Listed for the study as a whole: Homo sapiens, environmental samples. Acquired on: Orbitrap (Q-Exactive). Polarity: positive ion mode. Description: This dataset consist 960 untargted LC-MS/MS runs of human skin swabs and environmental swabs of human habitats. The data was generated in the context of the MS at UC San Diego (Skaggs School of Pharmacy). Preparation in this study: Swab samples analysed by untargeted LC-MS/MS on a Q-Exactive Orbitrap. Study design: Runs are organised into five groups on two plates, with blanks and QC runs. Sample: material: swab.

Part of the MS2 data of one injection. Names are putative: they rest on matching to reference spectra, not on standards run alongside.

{"Id": "F1", "Charge": "1+", "RetentionTimeS": 35, "ParentMz": 294.1812, "mz": [120.081, 84.081, 148.060, 147.076, 129.102, 130.050, 121.084, 84.045, 294.180, 86.097], "ab": [999, 242, 118, 96, 88, 82, 72, 44, 42, 37], "assignment": ["C8H10N+", "C5H10N+", "", "C5H11N2O3+", "C6H13N2O+", "C5H8NO3+", "", "C4H6NO+", "C15H24N3O3+ precursor", ""]}
Best ion formula, uncertain: C15H24N3O3+. Class: Carboxylic acids and derivatives.

{"Id": "F2", "Charge": "1+", "RetentionTimeS": 35, "ParentMz": 490.1908, "mz": [120.081, 166.086, 167.090, 121.084, 86.097, 310.128, 249.108, 131.049], "ab": [999, 969, 108, 95, 49, 49, 41, 31], "assignment": ["C8H10N+", "C9H12NO2+", "", "", "C5H12N+", "C15H20NO6+", "", ""]}
Likely formula C21H31NO12 ([M+H]+, ion C21H32NO12+). Class: Carboxylic acids and derivatives.

{"Id": "F3", "Charge": "1+", "RetentionTimeS": 35, "ParentMz": 376.1713, "mz": [118.087, 84.045, 86.097, 201.123, 120.081, 166.086, 241.082, 166.053, 102.055, 195.076], "ab": [999, 720, 641, 561, 429, 400, 378, 371, 350, 307], "assignment": ["C5H12NO2+", "C4H6NO+", "C5H12N+", "C9H17N2O3+", "C8H10N+", "C9H12NO2+", "C10H13N2O5+", "C11H6N2+•", "C4H8NO2+", "C9H11N2O3+"]}
Likely formula C15H25N3O8 ([M+H]+, ion C15H26N3O8+).

{"Id": "F4", "Charge": "1+", "RetentionTimeS": 38, "ParentMz": 249.1266, "mz": [150.058, 249.126, 104.053, 133.032, 155.118, 86.097, 151.062, 203.121, 116.071, 84.045], "ab": [999, 278, 204, 162, 89, 77, 71, 60, 46, 44], "assignment": ["C5H12NO2S+ loss of C5H9NO", "C10H21N2O3S+ precursor", "C4H10NS+", "C5H9O2S+", "C8H15N2O+ loss of C2H6O2S", "C5H12N+", "", "C9H19N2OS+ loss of CH2O2", "C5H10NO2+", "C4H6NO+"]}
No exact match. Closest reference: Glycyl-dl-methionine, CSCCC(NC(=O)CN)C(=O)O ([M+H]+ 207.0798), shifted by +42.0470 (+C3H6). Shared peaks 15, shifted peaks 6. Ion C10H21N2O3S+, neutral C10H20N2O3S. Treat the relationship as a lead only.

{"Id": "F5", "Charge": "1+", "RetentionTimeS": 38, "ParentMz": 220.1181, "mz": [90.055, 220.118, 202.107, 132.102, 184.097, 86.097, 173.128, 116.034, 124.076, 103.076], "ab": [999, 454, 396, 317, 276, 231, 182, 170, 131, 87], "assignment": ["C3H8NO2+", "C9H18NO5+ precursor", "C9H16NO4+ loss of H2O", "", "C9H14NO3+ loss of 2 H2O", "C5H12N+", "", "C4H6NO3+", "C7H10NO+ loss of C2H8O4", "C5H11O2+"]}
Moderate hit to pantothenic acid, CC(C)(CO)C(O)C(=O)NCCC(=O)O; C9H17NO5 as [M+H]+. The formula is firmer than the structure. Compound class: Organooxygen compounds.

{"Id": "F6", "Charge": "1+", "RetentionTimeS": 39, "ParentMz": 189.1235, "mz": [86.097, 132.102, 143.118, 75.056, 87.100, 144.121, 133.106, 189.123, 172.133, 109.101], "ab": [999, 609, 579, 76, 65, 51, 45, 39, 38, 36], "assignment": ["C5H12N+", "C6H14NO2+ loss of C2H3NO", "C7H15N2O+ loss of CH2O2", "C2H7N2O+", "", "", "", "C8H17N2O3+ precursor", "", ""]}
Composition C8H17N2O3+; not identified further. Class: Carboxylic acids and derivatives.

{"Id": "F7", "Charge": "1+", "RetentionTimeS": 39, "ParentMz": 243.1340, "mz": [86.097, 197.128, 84.045, 132.102, 129.066, 129.102, 84.081, 112.051, 198.132, 243.133], "ab": [999, 810, 613, 472, 273, 241, 188, 165, 110, 105], "assignment": ["C5H12N+", "C10H17N2O2+ loss of CH2O2", "C4H6NO+", "C6H14NO2+", "C5H9N2O2+", "", "C5H10N+", "", "", "C11H19N2O4+ precursor"]}
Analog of Pyroglutamylvaline (CC(C)C(NC(=O)C1CCC(=O)N1)C(=O)O); mass difference +14.0157, +CH2. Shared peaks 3, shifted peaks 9. Likely C11H18N2O4, observed as [M+H]+. The scaffold is a hypothesis.

{"Id": "F8", "Charge": "1+", "RetentionTimeS": 40, "ParentMz": 346.1969, "mz": [86.097, 201.123, 185.165, 213.160, 229.118, 173.128, 186.168, 143.118, 120.066, 330.165], "ab": [999, 679, 644, 228, 109, 103, 87, 70, 65, 64], "assignment": ["C5H12N+", "C9H17N2O3+", "C10H21N2O+", "C11H21N2O2+", "C10H17N2O4+", "C8H17N2O2+", "", "C7H15N2O+", "C4H10NO3+", "C14H24N3O6+ loss of CH4"]}
Likely formula C15H27N3O6 ([M+H]+, ion C15H28N3O6+).
Structure candidates for C15H27N3O6 [M+H]+, most likely first: Leu-Asp-Val, CC(C)CC(N)C(=O)NC(CC(=O)O)C(=O)NC(C(=O)O)C(C)C (0.05); Ile-Asp-Val, CCC(C)C(N)C(=O)NC(CC(=O)O)C(=O)NC(C(=O)O)C(C)C (0.05); Leu-Val-Asp, CC(C)CC(N)C(=O)NC(C(=O)NC(CC(=O)O)C(=O)O)C(C)C (0.04); Asp-Leu-Val, CC(C)CC(NC(=O)C(N)CC(=O)O)C(=O)NC(C(=O)O)C(C)C (0.03); other (0.83)

{"Id": "F9", "Charge": "1+", "RetentionTimeS": 41, "ParentMz": 326.2081, "mz": [213.123, 211.144, 116.071, 183.149, 310.128, 86.097, 292.117, 214.127, 132.081, 166.086], "ab": [999, 348, 299, 294, 259, 235, 163, 141, 99, 93], "assignment": ["C10H17N2O3+", "C11H19N2O2+", "C5H10NO2+", "C10H19N2O+", "", "C5H12N+", "", "", "C9H10N+", "C9H12NO2+"]}
Likely formula C16H27N3O4 ([M+H]+, ion C16H28N3O4+). Class: Polypeptides.
Structure candidates for C16H27N3O4 [M+H]+, most likely first: Ile-Pro-Pro, CCC(C)C(N)C(=O)N1CCCC1C(=O)N1CCCC1C(=O)O (0.23); Leu-Pro-Pro, CC(C)CC(N)C(=O)N1CCCC1C(=O)N1CCCC1C(=O)O (0.21); other (0.56)

{"Id": "F10", "Charge": "1+", "RetentionTimeS": 42, "ParentMz": 261.1438, "mz": [197.128, 132.102, 86.097, 243.133, 84.045, 198.132, 102.055, 242.150, 244.136, 129.066], "ab": [999, 825, 796, 694, 612, 155, 150, 130, 125, 121], "assignment": ["C10H17N2O2+ loss of CH2O2 + H2O", "C6H14NO2+", "C5H12N+", "C11H19N2O4+ loss of H2O", "C4H6NO+", "", "C4H8NO2+", "", "", "C5H9N2O2+"]}
Likely formula C11H20N2O5 ([M+H]+, ion C11H21N2O5+). Class: Carboxylic acids and derivatives.
Structure candidates for C11H20N2O5 [M+H]+, most likely first: glutamylisoleucine, CCC(C)C(NC(=O)C(N)CCC(=O)O)C(=O)O (0.43); Glu-Leu, CC(C)CC(NC(=O)C(N)CCC(=O)O)C(=O)O (0.03); gamma-Glu-Ile, CCC(C)C(NC(=O)CCC(N)C(=O)O)C(=O)O (0.03); other (0.51)

{"Id": "F11", "Charge": "1+", "RetentionTimeS": 44, "ParentMz": 417.2347, "mz": [247.129, 143.118, 171.113, 148.060, 86.097, 270.181, 248.132, 225.159, 172.116, 144.122], "ab": [999, 737, 719, 544, 212, 164, 143, 100, 66, 59], "assignment": ["C10H19N2O5+", "C7H15N2O+", "C8H15N2O2+", "C5H10NO4+", "C5H12N+", "C13H24N3O3+", "", "C12H21N2O2+", "", ""]}
Likely formula C18H32N4O7 ([M+H]+, ion C18H33N4O7+). Class: Polypeptides.

{"Id": "F12", "Charge": "1+", "RetentionTimeS": 44, "ParentMz": 384.1152, "mz": [252.073, 384.115, 253.076, 234.062, 162.077, 136.062, 206.067, 192.051, 188.057], "ab": [999, 156, 143, 91, 84, 71, 60, 54, 50], "assignment": ["C9H10N5O4+ (piece *n1cnc2c(NC(CC(=O)O)C(=O)O)ncnc21)", "C14H18N5O8+ precursor", "", "", "C7H8N5+", "C5H6N5+ protonated adenine", "C8H8N5O2+", "", "C8H6N5O+"]}
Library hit: S-N6-succinyladenosine; C14H17N5O8; [M+H]+; O=C(O)CC(Nc1ncnc2c1ncn2C1OC(CO)C(O)C1O)C(=O)O. (Nucleosides, nucleotides, and analogues / Purine nucleosides)

{"Id": "F13", "Charge": "1+", "RetentionTimeS": 45, "ParentMz": 194.0306, "mz": [120.012, 104.983, 151.983, 153.055, 89.060, 135.044, 75.007, 125.060, 87.045, 133.086], "ab": [999, 313, 270, 183, 151, 90, 62, 59, 56, 48], "assignment": ["C3H6NO2S+ loss of C3H6S", "C3H5S2+ loss of C3H7NO2", "C3H6NO2S2+ loss of C3H6", "", "C4H9O2+", "", "", "", "C4H7O2+", ""]}
Likely formula C6H11NO2S2 ([M+H]+, ion C6H12NO2S2+). Class: Carboxylic acids and derivatives.
Structure candidates for C6H11NO2S2 [M+H]+, most likely first: s-allylmercaptocysteine, C=CCSSCC(N)C(=O)O (0.37); other (0.63)

{"Id": "F14", "Charge": "1+", "RetentionTimeS": 46, "ParentMz": 177.1122, "mz": [97.065, 141.091, 123.081, 142.094, 98.068, 95.086, 81.070, 119.049, 160.076, 147.044], "ab": [999, 784, 101, 86, 79, 74, 63, 52, 41, 37], "assignment": ["C6H9O+ loss of C2H8O3", "C8H13O2+ loss of 2 H2O", "C8H11O+ loss of 3 H2O", "", "", "C7H11+ loss of CH6O4", "C6H9+ loss of C2H8O4", "", "", ""]}
Likely formula C8H16O4 ([M+H]+, ion C8H17O4+).
Structure candidates for C8H16O4 [M+H]+, most likely first: CC(O)C1(O)CCC(O)OC1C (in silico) (0.18); 2,3-Dihydropyrenophorolic acid, CC(O)CCC(O)CCC(=O)O (0.04); other (0.78)

{"Id": "F15", "Charge": "1+", "RetentionTimeS": 47, "ParentMz": 332.2179, "mz": [86.097, 185.165, 213.160, 159.092, 84.081, 130.065, 199.180, 170.060, 137.060, 157.061], "ab": [999, 504, 226, 218, 170, 169, 127, 126, 103, 83], "assignment": ["C5H12N+", "C10H21N2O+", "C11H21N2O2+", "C10H11N2+", "C5H10N+", "C9H8N+", "C11H23N2O+", "C11H8NO+", "C8H9O2+", "C6H9N2O3+"]}
Likely formula C15H29N3O5 ([M+H]+, ion C15H30N3O5+).

{"Id": "F16", "Charge": "1+", "RetentionTimeS": 48, "ParentMz": 279.1342, "mz": [136.076, 116.071, 120.081, 150.058, 279.133, 149.023, 104.053, 133.032, 86.097, 84.045], "ab": [999, 888, 449, 227, 202, 195, 181, 121, 115, 105], "assignment": ["C8H10NO+", "C5H10NO2+", "C8H10N+", "", "C14H19N2O4+ precursor", "C8H5O3+", "", "", "C5H12N+", "C4H6NO+"]}
C14H18N2O4, [M+H]+: tyrosyl-proline or an isomer (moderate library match). c1cc(O)ccc1CC(N)C(=O)N1CCCC1C(=O)O. Belongs to Organic acids and derivatives / Carboxylic acids and derivatives.

{"Id": "F17", "Charge": "1+", "RetentionTimeS": 49, "ParentMz": 184.0968, "mz": [98.060, 166.086, 138.091, 184.097, 109.065, 87.045, 121.065, 97.065, 102.092, 125.060], "ab": [999, 777, 401, 371, 364, 339, 267, 258, 235, 225], "assignment": ["C5H8NO+ loss of C4H6O2", "C9H12NO2+ loss of H2O", "C8H12NO+ loss of CH2O2", "C9H14NO3+ precursor", "C7H9O+ loss of C2H5NO2", "C4H7O2+ loss of C5H7NO", "C8H9O+ loss of CH5NO2", "C6H9O+ loss of C3H5NO2", "C5H12NO+ loss of C4H2O2", "C7H9O2+ loss of C2H5NO"]}
Composition C9H14NO3+; not identified further.

{"Id": "F18", "Charge": "1+", "RetentionTimeS": 49, "ParentMz": 317.1830, "mz": [86.097, 141.066, 186.087, 259.115, 189.123, 159.077, 116.071, 169.061, 132.102, 187.074], "ab": [999, 284, 260, 205, 199, 162, 149, 128, 128, 126], "assignment": ["C5H12N+", "C6H9N2O2+", "C7H12N3O3+", "", "C8H17N2O3+", "C6H11N2O3+", "C5H10NO2+", "C7H9N2O3+", "C6H14NO2+", "C10H9N3O+•"]}
Likely formula C13H24N4O5 ([M+H]+, ion C13H25N4O5+).

{"Id": "F19", "Charge": "1+", "RetentionTimeS": 49, "ParentMz": 297.0571, "mz": [150.988, 78.968, 168.015, 84.045, 130.050, 152.057, 166.072, 120.012, 297.058, 122.009], "ab": [999, 734, 675, 522, 258, 224, 153, 148, 121, 92], "assignment": ["C4H7O2S2+", "CH3S2+", "C4H10NO2S2+", "C4H6NO+", "C5H8NO3+", "C5H14NS2+", "C6H16NS2+", "C3H6NO2S+", "C9H17N2O5S2+ precursor", ""]}
Likely formula C9H16N2O5S2 ([M+H]+, ion C9H17N2O5S2+). Class: Carboxylic acids and derivatives.
Structure candidates for C9H16N2O5S2 [M+H]+, most likely first: CSSCC(NC(=O)CCC(N)C(=O)O)C(=O)O (in silico) (0.22); other (0.78)

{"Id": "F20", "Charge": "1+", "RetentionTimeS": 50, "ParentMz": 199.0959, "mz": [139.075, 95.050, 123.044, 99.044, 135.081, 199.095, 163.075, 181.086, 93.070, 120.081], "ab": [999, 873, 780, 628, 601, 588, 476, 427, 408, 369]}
Unassigned.
